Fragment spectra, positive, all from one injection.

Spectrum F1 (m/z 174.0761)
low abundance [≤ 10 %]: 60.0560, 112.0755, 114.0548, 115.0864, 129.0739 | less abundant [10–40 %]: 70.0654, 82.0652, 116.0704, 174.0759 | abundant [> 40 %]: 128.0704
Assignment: Level 3: related to the [M+H]+ ion of a known compound, CCC(NC(C)C(=O)O)C(=O)O, with -H2 (-2.0157 Da). That gives C7H11NO4 ([M+H]+). The formula is firmer than the structure. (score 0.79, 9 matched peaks). Retention 18 s.
Peaks:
70.0654 C4H8N+ (loss of C3H4O4)
82.0652 C5H8N+ (loss of C2H4O4)
114.0548 C5H8NO2+ (loss of C2H4O2)
116.0704 C5H10NO2+ (loss of C2H2O2)
128.0704 C6H10NO2+ (loss of CH2O2)
174.0759 C7H12NO4+ precursor

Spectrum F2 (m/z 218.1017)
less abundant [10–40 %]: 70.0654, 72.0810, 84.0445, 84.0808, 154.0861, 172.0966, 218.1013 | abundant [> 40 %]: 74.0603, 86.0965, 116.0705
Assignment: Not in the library, but it fragments like H-thr-pro-oh (CC(O)C(N)C(=O)N1CCCC1C(=O)O) offset by +0.9840 = +O -HN. Likely C9H15NO5, observed as [M+H]+. The link is tentative. Retention 22 s.
Peaks:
70.0654 C4H8N+ (loss of C5H8O5)
72.0810 C4H10N+ (loss of C5H6O5)
74.0603 C3H8NO+ (loss of C6H8O4)
84.0445 C4H6NO+ (loss of C5H10O4)
84.0808 C5H10N+ (loss of C4H6O5)
86.0965 C5H12N+ (loss of C4H4O5)
116.0705 C5H10NO2+ (loss of C4H6O3)
154.0861 C8H12NO2+ (loss of CH2O2 + H2O)
172.0966 C8H14NO3+ (loss of CH2O2)
218.1013 C9H16NO5+ precursor

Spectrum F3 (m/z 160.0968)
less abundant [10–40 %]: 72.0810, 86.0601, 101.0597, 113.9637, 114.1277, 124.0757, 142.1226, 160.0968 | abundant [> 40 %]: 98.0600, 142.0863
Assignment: Ion C7H14NO3+, likely [M+H]+ of C7H13NO3; structure open. Class: Pyrrolidines. Estimated probability 0.98. Retention 26 s.
Peaks:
72.0810 C4H10N+ (loss of C3H4O3)
86.0601 C4H8NO+ (loss of C3H6O2)
98.0600 C5H8NO+ (loss of C2H6O2)
101.0597 C5H9O2+ (loss of C2H5NO)
124.0757 C7H10NO+ (loss of 2 H2O)
142.0863 C7H12NO2+ (loss of H2O)
160.0968 C7H14NO3+ precursor
Candidates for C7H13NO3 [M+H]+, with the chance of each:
1-(2,3-dihydroxypropyl)pyrrolidin-2-one, O=C1CCCN1CC(O)CO (in silico): 19%
other: 81%

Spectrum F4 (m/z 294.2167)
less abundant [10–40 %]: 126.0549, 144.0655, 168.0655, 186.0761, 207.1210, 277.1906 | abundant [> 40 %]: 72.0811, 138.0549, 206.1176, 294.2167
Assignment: Ion C16H28N3O2+, likely [M+H]+ of C16H27N3O2; structure open. Estimated probability 0.94. Retention 27 s.
Peaks:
72.0811 C4H10N+
126.0549 C6H8NO2+ (loss of C10H20N2)
138.0549 C7H8NO2+ (loss of C9H20N2)
206.1176 C12H16NO2+ (loss of C4H12N2)
277.1906 C16H25N2O2+ (loss of NH3)
294.2167 C16H28N3O2+ precursor
Candidates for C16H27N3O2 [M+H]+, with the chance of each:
NCCCCNCCCNC(=O)CCc1ccc(O)cc1 (in silico): 17%
NCCCNCCCCNC(=O)CCc1ccc(O)cc1 (in silico): 5%
other: 78%

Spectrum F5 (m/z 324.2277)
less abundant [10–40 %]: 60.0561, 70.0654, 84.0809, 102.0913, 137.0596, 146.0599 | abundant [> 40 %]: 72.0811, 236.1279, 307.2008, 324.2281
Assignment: Ion C17H30N3O3+, likely [M+H]+ of C17H29N3O3; structure open. Estimated probability 0.93. Retention 33 s.
Peaks:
70.0654 C4H8N+
72.0811 C4H10N+
84.0809 C5H10N+
102.0913 C5H12NO+
137.0596 C8H9O2+ (loss of C9H21N3O)
146.0599 C9H8NO+ (loss of C8H22N2O2)
236.1279 C13H18NO3+ (loss of C4H12N2)
307.2008 C17H27N2O3+ (loss of NH3)
324.2281 C17H30N3O3+ precursor
Candidates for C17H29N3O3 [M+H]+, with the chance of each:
COc1cc(CCC(=O)NCCCCNCCCN)ccc1O (in silico): 8%
COc1cc(CCC(=O)NCCCNCCCCN)ccc1O (in silico): 6%
COc1ccc(CCC(=O)NCCCNCCCCN)cc1O (in silico): 3%
other: 83%

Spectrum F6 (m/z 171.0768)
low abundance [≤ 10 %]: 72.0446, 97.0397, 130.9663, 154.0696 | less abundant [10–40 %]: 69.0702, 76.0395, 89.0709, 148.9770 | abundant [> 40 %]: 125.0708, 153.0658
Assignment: Ion C7H11N2O3+, likely [M+H]+ of C7H10N2O3; structure open. Estimated probability 0.90. Retention 35 s.
Peaks:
69.0702 C5H9+ (loss of C2H2N2O3)
72.0446 C3H6NO+ (loss of C4H5NO2)
76.0395 C2H6NO2+ (loss of C5H5NO)
89.0709 C3H9N2O+ (loss of C4H2O2)
97.0397 C4H5N2O+ (loss of C3H6O2)
125.0708 C6H9N2O+ (loss of CH2O2)
153.0658 C7H9N2O2+ (loss of H2O)
Candidates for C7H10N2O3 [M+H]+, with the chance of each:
4-(2-oxo-1H-imidazol-3-yl)butanoic acid, O=C(O)CCCn1cc[nH]c1=O: 22%
other: 78%

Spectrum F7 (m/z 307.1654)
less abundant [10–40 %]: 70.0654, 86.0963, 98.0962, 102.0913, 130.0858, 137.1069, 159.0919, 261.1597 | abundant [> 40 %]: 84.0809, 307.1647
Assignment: Ion formula probably C16H23N2O4+. Estimated probability 0.57. Retention 50 s.
Peaks:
70.0654 C4H8N+
84.0809 C5H10N+
86.0963 C5H12N+
98.0962 C6H12N+
102.0913 C5H12NO+
130.0858 C6H12NO2+ (loss of C10H11NO2)
137.1069 C8H13N2+ (loss of C8H10O4)
159.0919 C10H11N2+ (loss of C6H12O4)
261.1597 C15H21N2O2+ (loss of CH2O2)
307.1647 C16H23N2O4+ precursor

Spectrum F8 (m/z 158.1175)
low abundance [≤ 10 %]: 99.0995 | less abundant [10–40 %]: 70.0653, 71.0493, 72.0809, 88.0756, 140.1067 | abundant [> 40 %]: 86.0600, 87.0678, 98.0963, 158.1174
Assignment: Ion C8H16NO2+, likely [M+H]+ of C8H15NO2; structure open. Estimated probability 0.77. Retention 54 s.
Peaks:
70.0653 C4H8N+ (loss of C4H8O2)
71.0493 C4H7O+ (loss of C4H9NO)
72.0809 C4H10N+ (loss of C4H6O2)
86.0600 C4H8NO+ (loss of C4H8O)
88.0756 C4H10NO+ (loss of C4H6O)
98.0963 C6H12N+ (loss of C2H4O2)
140.1067 C8H14NO+ (loss of H2O)
158.1174 C8H16NO2+ precursor

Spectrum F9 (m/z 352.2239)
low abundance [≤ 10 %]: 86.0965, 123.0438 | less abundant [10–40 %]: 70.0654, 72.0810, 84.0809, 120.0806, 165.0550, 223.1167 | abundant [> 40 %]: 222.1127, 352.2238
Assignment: Ion C18H30N3O4+, likely [M+H]+ of C18H29N3O4; structure open. Class: Phenols. Estimated probability 0.95. Retention 59 s.
Peaks:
70.0654 C4H8N+
72.0810 C4H10N+
84.0809 C5H10N+
86.0965 C5H12N+
120.0806 C8H10N+
123.0438 C7H7O2+
165.0550 C9H9O3+ (loss of C9H21N3O)
222.1127 C12H16NO3+ (loss of C6H14N2O)
352.2238 C18H30N3O4+ precursor
Candidates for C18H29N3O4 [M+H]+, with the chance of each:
CC(=O)NCCCCNCCCNC(=O)CCc1ccc(O)c(O)c1 (in silico): 15%
CC(=O)NCCCNCCCCNC(=O)CCc1ccc(O)c(O)c1 (in silico): 6%
other: 79%

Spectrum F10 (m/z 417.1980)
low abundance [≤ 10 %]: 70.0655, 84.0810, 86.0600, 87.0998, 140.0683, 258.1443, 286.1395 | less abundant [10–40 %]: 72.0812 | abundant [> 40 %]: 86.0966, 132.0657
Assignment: Ion C17H29N4O8+, likely [M+H]+ of C17H28N4O8; structure open. Class: Carboxylic acids and derivatives. Estimated probability 0.98. Retention 68 s.
Peaks:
70.0655 C4H8N+
72.0812 C4H10N+
84.0810 C5H10N+
86.0600 C4H8NO+
86.0966 C5H12N+
132.0657 C5H10NO3+
258.1443 C11H20N3O4+ (loss of C6H9NO4)
286.1395 C12H20N3O5+ (loss of C5H9NO3)
Candidates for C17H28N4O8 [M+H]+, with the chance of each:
CCC(C)C(NC(=O)C(CC(=O)O)NC(=O)CN)C(=O)N1CC(O)CC1C(=O)O (in silico): 15%
CC(C)CC(NC(=O)C(CC(=O)O)NC(=O)CN)C(=O)N1CC(O)CC1C(=O)O (in silico): 4%
other: 81%

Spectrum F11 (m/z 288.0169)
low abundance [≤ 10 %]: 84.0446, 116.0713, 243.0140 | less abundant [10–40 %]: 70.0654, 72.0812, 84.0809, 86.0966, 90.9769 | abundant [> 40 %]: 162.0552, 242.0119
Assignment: Ion C10H10NO7S+, likely [M+H]+ of C10H9NO7S; structure open. Estimated probability 0.93. Retention 71 s.
Peaks:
84.0446 C4H6NO+
162.0552 C9H8NO2+ (loss of CH2O5S)
242.0119 C9H8NO5S+ (loss of CH2O2)
Candidates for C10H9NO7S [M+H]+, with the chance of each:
O=C(O)CC1C(=O)Nc2ccc(OS(=O)(=O)O)cc21 (in silico): 11%
other: 89%

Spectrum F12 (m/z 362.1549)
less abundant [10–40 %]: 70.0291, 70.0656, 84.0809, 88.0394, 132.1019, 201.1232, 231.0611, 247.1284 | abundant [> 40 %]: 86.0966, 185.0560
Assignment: Ion C14H24N3O8+, likely [M+H]+ of C14H23N3O8; structure open. Class: Polypeptides. Estimated probability 0.94. Retention 82 s.
Peaks:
70.0291 C3H4NO+
70.0656 C4H8N+
84.0809 C5H10N+
86.0966 C5H12N+
88.0394 C3H6NO2+
132.1019 C6H14NO2+
185.0560 C7H9N2O4+ (loss of C7H15NO4)
201.1232 C9H17N2O3+ (loss of C5H7NO5)
231.0611 C8H11N2O6+ (loss of C6H13NO2)
247.1284 C10H19N2O5+ (loss of C4H5NO3)
Candidates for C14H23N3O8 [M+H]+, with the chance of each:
Asp-Asp-Leu, CC(C)CC(NC(=O)C(CC(=O)O)NC(=O)C(N)CC(=O)O)C(=O)O: 13%
Asp-Asp-Ile, CCC(C)C(NC(=O)C(CC(=O)O)NC(=O)C(N)CC(=O)O)C(=O)O: 13%
other: 74%

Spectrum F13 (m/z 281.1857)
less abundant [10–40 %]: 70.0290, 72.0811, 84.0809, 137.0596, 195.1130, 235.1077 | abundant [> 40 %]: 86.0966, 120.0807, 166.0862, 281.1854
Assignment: Ion C15H25N2O3+, likely [M+H]+ of C15H24N2O3; structure open. Estimated probability 0.91. Retention 83 s.
Peaks:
70.0290 C3H4NO+
72.0811 C4H10N+
84.0809 C5H10N+ (loss of C10H15NO3)
86.0966 C5H12N+ (loss of C10H13NO3)
120.0807 C8H10N+ (loss of C7H15NO3)
137.0596 C8H9O2+ (loss of C7H16N2O)
166.0862 C9H12NO2+ (loss of C6H13NO)
195.1130 C10H15N2O2+ (loss of C5H10O)
281.1854 C15H25N2O3+ precursor
Candidates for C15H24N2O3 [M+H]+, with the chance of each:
COc1cc(CCC(=O)NCCCCCN)ccc1O (in silico): 19%
other: 81%

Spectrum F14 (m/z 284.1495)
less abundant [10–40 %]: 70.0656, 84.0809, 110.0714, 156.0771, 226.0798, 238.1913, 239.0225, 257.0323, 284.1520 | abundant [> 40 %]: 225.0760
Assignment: Ion C14H22NO5+, likely [M]+ of C14H22NO5; structure open. Estimated probability 0.91. Retention 84 s.
Peaks:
70.0656 C4H8N+
84.0809 C5H10N+
225.0760 C11H13O5+ (loss of C3H9N)
284.1520 C14H22NO5+ precursor
Candidates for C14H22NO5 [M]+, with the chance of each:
COc1cc(C(=O)OCC[N+](C)(C)C)cc(OC)c1O (in silico): 21%
other: 79%

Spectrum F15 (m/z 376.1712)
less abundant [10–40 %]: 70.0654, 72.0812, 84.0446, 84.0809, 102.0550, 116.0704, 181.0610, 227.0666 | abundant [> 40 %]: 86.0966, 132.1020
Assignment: Ion C15H26N3O8+, likely [M+H]+ of C15H25N3O8; structure open. Class: Polypeptides. Estimated probability 0.97. Retention 91 s.
Peaks:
70.0654 C4H8N+
72.0812 C4H10N+
84.0446 C4H6NO+
84.0809 C5H10N+
86.0966 C5H12N+
102.0550 C4H8NO2+
116.0704 C5H10NO2+
132.1020 C6H14NO2+
181.0610 C8H9N2O3+ (loss of C7H17NO5)
227.0666 C9H11N2O5+ (loss of C6H15NO3)
Candidates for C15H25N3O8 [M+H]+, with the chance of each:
Glu-Asp-Ile, CCC(C)C(NC(=O)C(CC(=O)O)NC(=O)C(N)CCC(=O)O)C(=O)O: 6%
Glu-Asp-Leu, CC(C)CC(NC(=O)C(CC(=O)O)NC(=O)C(N)CCC(=O)O)C(=O)O: 4%
other: 90%

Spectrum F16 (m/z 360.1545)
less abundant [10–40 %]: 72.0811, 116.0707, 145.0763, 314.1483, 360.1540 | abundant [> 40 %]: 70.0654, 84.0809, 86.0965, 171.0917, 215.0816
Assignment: Ion C18H22N3O5+, likely [M+H]+ of C18H21N3O5; structure open. Estimated probability 0.91. Retention 95 s.
Peaks:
70.0654 C4H8N+
72.0811 C4H10N+
84.0809 C5H10N+
86.0965 C5H12N+
116.0707 C5H10NO2+
145.0763 C9H9N2+
171.0917 C11H11N2+ (loss of C7H11NO5)
215.0816 C12H11N2O2+ (loss of C6H11NO3)
314.1483 C17H20N3O3+ (loss of CH2O2)
360.1540 C18H22N3O5+ precursor
Candidates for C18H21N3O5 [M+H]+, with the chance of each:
CC(C)C(NC(=O)C1Cc2c([nH]c3ccccc23)C(C(=O)O)N1)C(=O)O (in silico): 10%
other: 90%

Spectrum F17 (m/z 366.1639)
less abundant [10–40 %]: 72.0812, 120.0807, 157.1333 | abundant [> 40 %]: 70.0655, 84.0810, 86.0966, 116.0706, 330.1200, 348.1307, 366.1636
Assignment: Ion C17H24N3O6+, likely [M+H]+ of C17H23N3O6; structure open. Estimated probability 0.91. Retention 109 s.
Peaks:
70.0655 C4H8N+
72.0812 C4H10N+
84.0810 C5H10N+
86.0966 C5H12N+
116.0706 C5H10NO2+
120.0807 C8H10N+
157.1333 C8H17N2O+
330.1200 C17H18N2O5+•
348.1307 C17H20N2O6+•
366.1636 C17H24N3O6+ precursor

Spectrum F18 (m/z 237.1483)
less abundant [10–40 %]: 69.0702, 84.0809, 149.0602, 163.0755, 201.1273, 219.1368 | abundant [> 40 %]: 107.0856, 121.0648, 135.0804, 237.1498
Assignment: Level 4: C14H21O3+. Retention 114 s.
Peaks:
69.0702 C5H9+ (loss of C9H12O3)
107.0856 C8H11+ (loss of C6H10O3)
121.0648 C8H9O+ (loss of C6H12O2)
135.0804 C9H11O+ (loss of C5H10O2)
149.0602 C9H9O2+ (loss of C5H12O)
163.0755 C10H11O2+ (loss of C4H10O)
201.1273 C14H17O+ (loss of 2 H2O)
219.1368 C14H19O2+ (loss of H2O)
237.1498 C14H21O3+ precursor

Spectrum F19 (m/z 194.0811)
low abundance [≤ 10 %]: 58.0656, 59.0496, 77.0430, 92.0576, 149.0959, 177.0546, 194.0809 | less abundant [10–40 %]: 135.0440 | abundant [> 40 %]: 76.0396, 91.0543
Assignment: C10H11NO3, seen as [M+H]+; assigned to Phenylacetylglycine, O=C(O)CNC(=O)Cc1ccccc1. Class: Carboxylic acids and derivatives. Estimated probability 0.92. Retention 115 s.
Peaks:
58.0656 C3H8N+ (loss of C7H4O3)
59.0496 C3H7O+ (loss of C7H5NO2)
76.0396 C2H6NO2+ (loss of C8H6O)
91.0543 C7H7+ benzyl/tropylium
135.0440 C8H7O2+ (loss of C2H5NO)
177.0546 C10H9O3+ (loss of NH3)
194.0809 C10H12NO3+ precursor
Candidates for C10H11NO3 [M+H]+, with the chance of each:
Phenylacetylglycine, O=C(O)CNC(=O)Cc1ccccc1: 92%
other: 8%

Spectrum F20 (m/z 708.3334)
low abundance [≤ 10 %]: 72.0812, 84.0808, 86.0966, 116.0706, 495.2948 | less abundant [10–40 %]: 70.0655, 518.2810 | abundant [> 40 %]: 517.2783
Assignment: Not annotated. Retention 124 s.

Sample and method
Species: Mus musculus
Acquired on: Q Exactive
Study design: Untargeted metabolomics of mice exposed to sleep disruption.
Preparation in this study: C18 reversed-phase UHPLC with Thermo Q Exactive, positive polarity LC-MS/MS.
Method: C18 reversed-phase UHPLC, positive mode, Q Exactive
Treatment: sleep disruption (group not specified)
Strain: C57BL/6N
Data set: ONR MouseStudy
Accession: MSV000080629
